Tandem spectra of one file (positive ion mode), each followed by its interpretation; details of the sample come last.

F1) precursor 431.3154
msms = [(55.0545, 14, "C4H7+"), (67.0545, 12, "C5H7+"), (69.0701, 12, "C5H9+"), (79.0543, 8, "C6H7+"), (81.0699, 24, "C6H9+"), (91.0543, 7, "C7H7+"), (93.0698, 18, "C7H9+"), (95.0856, 29, "C7H11+"), (97.0648, 100, "C6H9O+"), (97.1015, 9, "C7H13+"), (105.0700, 18, "C8H9+"), (107.0494, 7, "C7H7O+"), (107.0855, 18, "C8H11+"), (109.0653, 10, "C7H9O+"), (109.1011, 19, "C8H13+"), (119.0858, 15, "C9H11+"), (121.0648, 16, "C8H9O+"), (121.1016, 11, "C9H13+"), (123.0802, 6, "C8H11O+"), (123.1173, 6, "C9H15+"), (131.0860, 9, "C10H11+"), (133.1011, 14, "C10H13+"), (145.1015, 11, "C11H13+"), (147.1163, 6, "C11H15+"), (149.0962, 17, "C10H13O+"), (157.1015, 8, "C12H13+"), (159.1169, 14, "C12H15+"), (173.1333, 6, "C13H17+"), (175.1121, 6, "C12H15O+"), (177.1277, 22, "C12H17O+"), (269.1911, 15), (367.3000, 16, "C26H39O+ (loss of CH2O2 + H2O)"), (377.2812, 13), (395.2941, 77, "C27H39O2+ (loss of 2 H2O)"), (413.3038, 30, "C27H41O3+ (loss of H2O)"), (431.3151, 79, "precursor")]
Call: C27H42O4, seen as [M+H]+; assigned to CC(CCCC(C)C1CCC2C3C(O)CC4=CC(=O)CCC4(C)C3CCC12C)C(=O)O. RT = 7.2 min.
Chance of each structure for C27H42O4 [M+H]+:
CC(CCCC(C)C1CCC2C3C(O)CC4=CC(=O)CCC4(C)C3CCC12C)C(=O)O (94%)
none of these (6%)

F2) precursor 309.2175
msms = [(67.0543, 3), (68.0495, 4, "C4H6N+"), (80.0495, 4), (84.0807, 39, "C5H10N+"), (86.0965, 6, "C5H12N+"), (91.0709, 5), (130.0862, 8, "C6H12NO2+"), (133.0885, 3), (134.0968, 14, "C9H12N+"), (138.1276, 14, "C9H16N+"), (147.1046, 3), (148.1120, 7, "C10H14N+"), (150.1283, 3), (204.1747, 100, "C14H22N+"), (222.1853, 10, "C14H24NO+ (loss of C3H5NO2)"), (267.2064, 23, "C15H27N2O2+ (loss of C2H2O)"), (309.2169, 98, "precursor")]
Call: C17H29N2O3+; most likely C17H28N2O3 as [M+H]+. No structure assigned. Class: Carboxylic acids and derivatives. RT = 6.4 min.
Chance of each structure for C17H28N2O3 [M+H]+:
CCCCCc1cccn1CCCCC(NC(C)=O)C(=O)O (in silico) (13%)
none of these (87%)

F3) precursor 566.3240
msms = [(60.0810, 21, "C3H10N+"), (71.0731, 6), (86.0964, 63, "C5H12N+"), (91.0543, 3), (104.1070, 100, "C5H14NO+"), (124.9999, 33), (184.0734, 90), (548.3120, 5, "C28H48NNaO6P+ (loss of H2O)"), (566.3239, 24, "precursor")]
Call: Ion formula C28H50NNaO7P+; adduct and structure open. Class: Glycerophospholipids. RT = 7.0 min

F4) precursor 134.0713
msms = [(55.9866, 5), (66.0341, 14, "C4H4N+ (loss of C3H4N2)"), (91.0669, 8), (91.9808, 6), (93.0451, 24, "C5H5N2+ (loss of C2H3N)"), (107.0606, 13, "C6H7N2+ (loss of HCN)"), (125.8569, 6), (134.0713, 100, "precursor")]
Call: Ion formula C7H8N3+; adduct and structure open. RT = 9.8 min

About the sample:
Source: Mus musculus
MS platform: Q Exactive
Material: blood serum
Extract: 70% methanol
Project: BAAT knockout mouse metabolome
